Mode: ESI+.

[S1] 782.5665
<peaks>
782.5610, 159 <C42H82NNaO8P+ (precursor)>
724.4895, 44 <C38H72NNaO8P+>
723.4862, 77
640.5651, 21
639.5733, 31
600.5056, 31
599.5003, 57
577.5108, 44
390.3024, 59 <C24H40NO3+>
389.3021, 122 <C23H42NaO3+>
387.2833, 23
365.3015, 21
362.2759, 37
361.2726, 28
339.2826, 48
337.2715, 69 <C19H38NaO3+>
185.0754, 60
184.0733, 999
146.9813, 119 <C2H5NaO4P+>
86.0960, 22
</peaks>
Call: Ion formula C42H82NNaO8P+; adduct and structure open. Confidence 0.97. Eluted at 8.0 min.

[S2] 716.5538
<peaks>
701.3970, 28
578.5054, 28
577.5295, 123
573.5581, 28
475.0452, 28
434.3287, 33
339.2855, 92
337.2693, 140
312.2838, 32
311.2602, 50 <C19H35O3+>
308.2910, 33
293.2809, 45
232.1238, 66
209.1083, 36
186.0782, 35
185.0776, 28
184.0742, 999
177.1635, 28
166.1566, 33
161.1337, 31
153.1285, 40 <C10H17O+>
138.0505, 36
</peaks>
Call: [M+H]+ of PC O-32:2, C40H78NO7P (rule-based lipid annotation). Eluted at 7.6 min.

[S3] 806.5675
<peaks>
806.5582, 67
749.5097, 102 <C43H74O8P+>
669.6121, 55
660.8615, 43
626.5189, 43
625.5165, 128
605.5493, 175 <C39H73O4+>
603.5354, 47 <C39H71O4+>
478.2351, 54 <C25H37NO6P+>
467.3004, 48
419.3127, 46
385.2723, 115 <C18H42O6P+>
361.2769, 48 <C23H37O3+>
341.2994, 44
339.2939, 98
337.2844, 83
282.1445, 60
207.9961, 110
197.0440, 47 <C9H9O5+>
193.0437, 58
184.0741, 999
164.9901, 53
</peaks>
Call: phosphatidylcholine; PC 38:6; C46H80NO8P; [M+H]+. Eluted at 7.6 min.

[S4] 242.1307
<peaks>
170.0540, 82
169.0599, 76
168.0587, 491 <C9H11ClN+>
155.0302, 24
153.0332, 158
151.0307, 129
149.0128, 44
140.0298, 29
133.0871, 121
133.0652, 39
132.0818, 153 <C9H10N+>
127.0310, 27
127.0115, 32
125.0142, 37
121.0290, 24
118.0664, 131 <C8H8N+>
117.0582, 61
116.9620, 39
116.0630, 999 <C9H8+•>
115.0552, 805 <C9H7+>
113.0750, 24
103.0552, 39
</peaks>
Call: C13H20ClNO, seen as [M+H]+; assigned to threo-Dihydrobupropion, CC(NC(C)(C)C)C(O)c1cccc(Cl)c1. Confidence 0.95. Eluted at 3.9 min.
Candidates for C13H20ClNO [M+H]+, with the chance of each: threo-Dihydrobupropion, CC(NC(C)(C)C)C(O)c1cccc(Cl)c1 95%; other 5%

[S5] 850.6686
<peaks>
850.6588, 152
847.6316, 59
825.4061, 66
794.5982, 60
782.5607, 106
662.5980, 58
615.4958, 54 <C39H68O3P+>
599.5013, 81
592.5517, 59
575.4947, 58
554.2636, 58
526.3367, 54
504.3580, 69
478.3717, 63
293.9884, 77
264.2714, 65
207.0316, 91
185.0837, 78
184.0746, 999
161.1324, 58 <C12H17+>
125.0043, 123
97.1010, 98 <C7H13+>
</peaks>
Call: [M+H]+ of PC O-42:5, C50H92NO7P (rule-based lipid annotation). Eluted at 7.8 min.

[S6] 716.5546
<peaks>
695.7542, 42
606.5720, 44
577.5494, 62
577.5162, 75
517.1680, 45
471.2715, 50
460.2472, 61
447.3147, 42
445.7970, 47
421.2918, 51
406.1888, 59
365.3096, 44
339.3280, 42 <C22H43O2+>
339.2859, 249
299.1102, 55
262.1290, 59
185.0666, 71
184.0729, 999
138.0629, 49
133.0838, 46
124.9963, 66
123.1150, 44
</peaks>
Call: Level 3: PC O-32:2 | C40H78NO7P | [M+H]+. Eluted at 7.5 min.

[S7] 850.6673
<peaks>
848.6487, 52
819.4474, 42
802.9531, 41
793.6059, 45
782.5602, 46
653.5453, 50
589.5482, 45
560.2087, 39
547.3273, 56
505.3407, 71
504.3586, 107
493.3601, 67
479.3421, 48
478.3172, 42
366.1408, 60
349.2131, 39
313.1515, 49
222.1031, 56
187.0800, 47
184.0741, 999
134.1021, 39
120.0816, 54 <C8H10N+>
</peaks>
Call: ether phosphatidylcholine; PC O-42:5; C50H92NO7P; [M+H]+. Eluted at 7.8 min.

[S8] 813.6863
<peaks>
811.5191, 60
713.3635, 66
649.7818, 75
631.5744, 73
629.5826, 72
629.5334, 139
627.5314, 130
536.7546, 58
443.3015, 64
438.2007, 58
437.1868, 57
352.2848, 66 <C21H38NO3+>
275.0924, 69
211.0316, 75
207.9995, 346
204.0864, 126
184.0748, 999
173.0244, 58
168.0743, 64
125.0003, 65 <C2H6O4P+>
109.0960, 62
98.9219, 68
</peaks>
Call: [M+H]+ of SM 42:2;O2, C47H93N2O6P (rule-based lipid annotation). Sum composition; the individual chains are not resolved. Eluted at 6.2 min.

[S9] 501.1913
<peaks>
361.1450, 141
313.1589, 340
296.1579, 192
295.1500, 437
294.1561, 246
293.1523, 801 <C18H20F3+>
276.1496, 322
275.1424, 999 <C20H19O+>
265.1580, 634 <C19H21O+>
261.1261, 219
260.1162, 176
251.1398, 344
247.1493, 183
223.1126, 168
205.0662, 435
185.0567, 156 <C10H8F3+>
179.0885, 388
171.0810, 434 <C12H11O+>
151.0937, 136 <C7H13F2O+>
135.0800, 143 <C9H11O+>
121.0665, 625 <C5H10FO2+>
107.0881, 163
</peaks>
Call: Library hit: Fluticasone propionate; C25H31F3O5S; [M+H]+; CCC(=O)OC1(C(=O)SCF)C(C)CC2C3CC(F)C4=CC(=O)C=CC4(C)C3(F)C(O)CC21C. Eluted at 6.6 min.

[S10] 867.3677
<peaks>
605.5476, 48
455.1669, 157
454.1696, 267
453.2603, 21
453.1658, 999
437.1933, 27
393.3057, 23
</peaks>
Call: Unassigned. Eluted at 6.1 min.

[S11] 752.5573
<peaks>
750.5249, 196
707.4965, 158
613.5543, 442 <C41H73O3+>
611.5389, 294 <C41H71O3+>
577.5169, 420
392.2922, 744 <C20H43NO4P+>
363.2846, 663
362.2808, 532 <C19H41NO3P+>
361.2746, 999 <C23H37O3+>
339.2860, 230
338.2840, 187
337.2737, 586 <C21H37O3+>
307.3008, 690 <C21H39O+>
294.3136, 242
287.2391, 143 <C20H31O+>
203.1811, 171 <C15H23+>
185.0793, 143
184.0717, 719
147.1171, 180 <C11H15+>
109.1032, 193
107.0887, 183
81.0714, 181
</peaks>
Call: Ion formula C43H79NO7P+; adduct and structure open. Likely class: Glycerophospholipids. Confidence 0.99. Eluted at 7.6 min.

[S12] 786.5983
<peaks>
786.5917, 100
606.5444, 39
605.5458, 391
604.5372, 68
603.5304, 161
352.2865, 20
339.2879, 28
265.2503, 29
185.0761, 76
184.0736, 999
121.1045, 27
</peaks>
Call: Fragments are those of a phosphatidylcholine. Mass fits PC 36:2, C44H84NO8P, as [M+H]+. Eluted at 7.0 min.

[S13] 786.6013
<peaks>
786.6061, 49 <C44H85NO8P+ (precursor)>
606.5512, 112
605.5449, 999
604.5425, 43
603.5400, 234
601.5173, 44 <C39H69O4+>
593.3671, 36
369.0227, 30
352.2842, 41 <C21H38NO3+>
339.2968, 41
267.2693, 64 <C18H35O+>
265.2483, 39
264.2736, 39
257.1223, 37
254.9473, 39
215.1360, 30
200.1453, 36
184.1090, 34
184.0735, 841
167.0343, 32
135.1166, 34
129.1075, 37
</peaks>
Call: phosphatidylcholine; PC 36:2; C44H84NO8P; [M+H]+. Eluted at 6.5 min.

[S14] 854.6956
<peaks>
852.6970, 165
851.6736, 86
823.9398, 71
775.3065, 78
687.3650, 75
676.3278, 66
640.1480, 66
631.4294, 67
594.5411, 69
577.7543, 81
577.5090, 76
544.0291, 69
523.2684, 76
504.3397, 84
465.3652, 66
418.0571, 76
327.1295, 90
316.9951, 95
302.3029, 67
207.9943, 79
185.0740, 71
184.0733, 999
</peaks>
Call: Lipid: PC O-42:3 (C50H96NO7P, [M+H]+). Eluted at 7.1 min.

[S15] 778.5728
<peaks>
776.5658, 127
775.6332, 71
745.3272, 77
639.5634, 95
603.5363, 210 <C39H71O4+>
592.5663, 96 <C38H74NO3+>
592.5297, 84 <C37H70NO4+>
591.5614, 93
591.5298, 100
577.5203, 78 <C37H69O4+>
393.2862, 66
392.2899, 91
389.3004, 363
387.3009, 232
361.2728, 238 <C23H37O3+>
339.2864, 110
337.2744, 86 <C21H37O3+>
307.2969, 70
185.0786, 106
184.0728, 999
157.0944, 67
137.0974, 67 <C9H13O+>
</peaks>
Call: Tentative composition C45H81NO7P+. Confidence 0.75. Eluted at 7.5 min.

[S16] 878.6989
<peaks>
876.6819, 130
871.9927, 138
857.5457, 73
821.9604, 56
814.4562, 73
754.4464, 54
616.5544, 59
605.5434, 102
604.5323, 188
603.5284, 440
575.4955, 72
463.3349, 71
385.2394, 57 <C24H33O4+>
366.1365, 109
341.3032, 86
301.2192, 76 <C20H29O2+>
283.0175, 79
264.2668, 54
204.0837, 121
185.0741, 83
184.0734, 999
168.0697, 103
</peaks>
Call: ether phosphatidylcholine; PC O-44:5; C52H96NO7P; [M+H]+. Eluted at 8.0 min.

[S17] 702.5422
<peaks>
564.5406, 61
563.5463, 58
561.5156, 149
559.5084, 50 <C37H67O3+>
438.2909, 62
364.2625, 234
341.2841, 54 <C24H37O+>
340.2947, 229
339.2894, 999 <C21H39O3+>
338.2810, 165 <C17H41NO3P+>
337.2740, 530 <C21H37O3+>
313.2698, 55
279.2642, 193
266.2778, 71
265.2513, 113
247.2437, 71 <C18H31+>
184.0724, 666
163.1496, 51 <C12H19+>
151.1512, 105
125.1322, 53 <C9H17+>
121.0975, 79
112.1185, 56
</peaks>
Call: Ion formula C39H77NO7P+; adduct and structure open. Confidence 1.00. Eluted at 7.3 min.

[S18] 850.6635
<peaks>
850.6648, 366 <C50H93NO7P+ (precursor)>
848.6724, 127
848.6409, 131
848.5289, 91
847.6295, 61
846.6419, 57
836.9149, 58
816.5437, 56
800.4888, 70
793.8461, 63
792.6602, 70
761.5892, 57 <C46H82O6P+>
748.0764, 97
689.9294, 58
589.5114, 56
521.3468, 78
486.3468, 74
366.1368, 190
311.1499, 76
307.2201, 83
184.0727, 999
168.0683, 65
</peaks>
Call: [M+H]+ of PC O-42:5, C50H92NO7P (rule-based lipid annotation). Eluted at 8.0 min.

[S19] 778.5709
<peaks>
776.6105, 62
774.6235, 97
723.4851, 155
639.5717, 152 <C43H75O3+>
638.5592, 56
605.5455, 60
603.5290, 137
593.5375, 70
591.5640, 120
591.5246, 92
392.2885, 82
389.3138, 178
388.2965, 113 <C21H43NO3P+>
387.2892, 184 <C25H39O3+>
386.2737, 77
361.2728, 191 <C23H37O3+>
358.3031, 61
339.2933, 138 <C24H37N+•>
203.1796, 63 <C15H23+>
185.0763, 150
184.0739, 999
91.0550, 56 <C7H7+>
</peaks>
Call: Tentative composition C45H81NO7P+. Confidence 0.75. Eluted at 7.6 min.

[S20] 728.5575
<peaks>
589.5538, 138 <C39H73O3+>
587.5266, 70
586.5280, 45
585.5255, 54 <C39H69O3+>
466.3445, 29
393.2925, 37
392.2901, 245
390.2735, 78
365.3112, 29
364.2839, 46
363.2860, 234
340.2945, 32
339.2881, 430
338.2760, 174
337.2727, 999 <C21H37O3+>
308.3015, 44
307.2971, 76
294.3163, 34
263.2405, 42
185.0744, 38
184.0748, 287
135.1146, 42
</peaks>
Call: Ion formula C41H79NO7P+; adduct and structure open. Confidence 1.00. Eluted at 7.9 min.

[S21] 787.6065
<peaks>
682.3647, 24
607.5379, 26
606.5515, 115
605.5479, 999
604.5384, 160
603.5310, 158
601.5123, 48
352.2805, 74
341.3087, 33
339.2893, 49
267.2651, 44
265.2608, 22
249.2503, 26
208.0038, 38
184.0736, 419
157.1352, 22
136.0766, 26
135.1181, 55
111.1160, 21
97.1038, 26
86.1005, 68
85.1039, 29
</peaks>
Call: No annotation. Eluted at 6.3 min.

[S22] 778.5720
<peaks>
775.6292, 127
775.5356, 113
672.6946, 93
639.5967, 95
635.5022, 115
634.5765, 116 <C40H76NO4+>
604.5394, 106
599.5140, 94
591.5638, 243
591.5282, 135
392.2920, 195 <C20H43NO4P+>
389.3134, 148
387.2929, 280
385.2797, 162 <C28H35N+•>
363.2901, 99 <C23H39O3+>
361.2765, 114 <C23H37O3+>
269.2287, 118 <C20H29+>
205.1983, 120
185.1040, 106
185.0805, 103
184.0749, 999
183.2105, 95 <C13H27+>
</peaks>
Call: Tentative composition C45H81NO7P+. Confidence 0.75. Eluted at 7.0 min.

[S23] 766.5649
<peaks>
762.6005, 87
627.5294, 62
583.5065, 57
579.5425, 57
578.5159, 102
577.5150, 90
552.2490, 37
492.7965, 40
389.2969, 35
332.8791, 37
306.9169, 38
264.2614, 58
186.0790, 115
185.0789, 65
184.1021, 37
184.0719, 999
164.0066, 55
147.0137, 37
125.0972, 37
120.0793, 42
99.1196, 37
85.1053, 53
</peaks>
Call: Unknown. Eluted at 7.6 min.

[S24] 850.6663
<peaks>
850.6786, 51 <C50H93NO7P+ (precursor)>
808.5640, 45
794.6068, 73 <C46H85NO7P+>
792.5455, 40
792.4997, 36
791.5754, 45
787.0222, 39
633.5721, 30
609.3774, 29
590.5089, 36
578.5421, 37
575.5005, 47
566.6086, 42
478.3313, 34
376.3163, 31
360.0428, 31
341.3062, 39
258.1448, 41
204.0843, 59
185.0765, 104
184.0741, 999
121.1003, 31
</peaks>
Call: Level 3: PC O-42:5 | C50H92NO7P | [M+H]+. Sum composition; the individual chains are not resolved. Eluted at 7.9 min.

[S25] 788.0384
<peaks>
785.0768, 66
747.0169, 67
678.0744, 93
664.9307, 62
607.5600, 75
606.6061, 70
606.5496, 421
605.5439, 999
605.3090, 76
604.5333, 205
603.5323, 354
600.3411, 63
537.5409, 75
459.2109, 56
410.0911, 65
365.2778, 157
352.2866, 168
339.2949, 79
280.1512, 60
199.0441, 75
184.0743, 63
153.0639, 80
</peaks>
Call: No annotation. Eluted at 5.5 min.

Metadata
Organism: Homo sapiens
Mass spectrometer: maXis
Method: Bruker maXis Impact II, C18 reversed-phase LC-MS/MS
Clinical group: cystic fibrosis
Extract: ethyl acetate and methanol
Material: sputum
Data set: Longitudinal CF Sputum Samples
MassIVE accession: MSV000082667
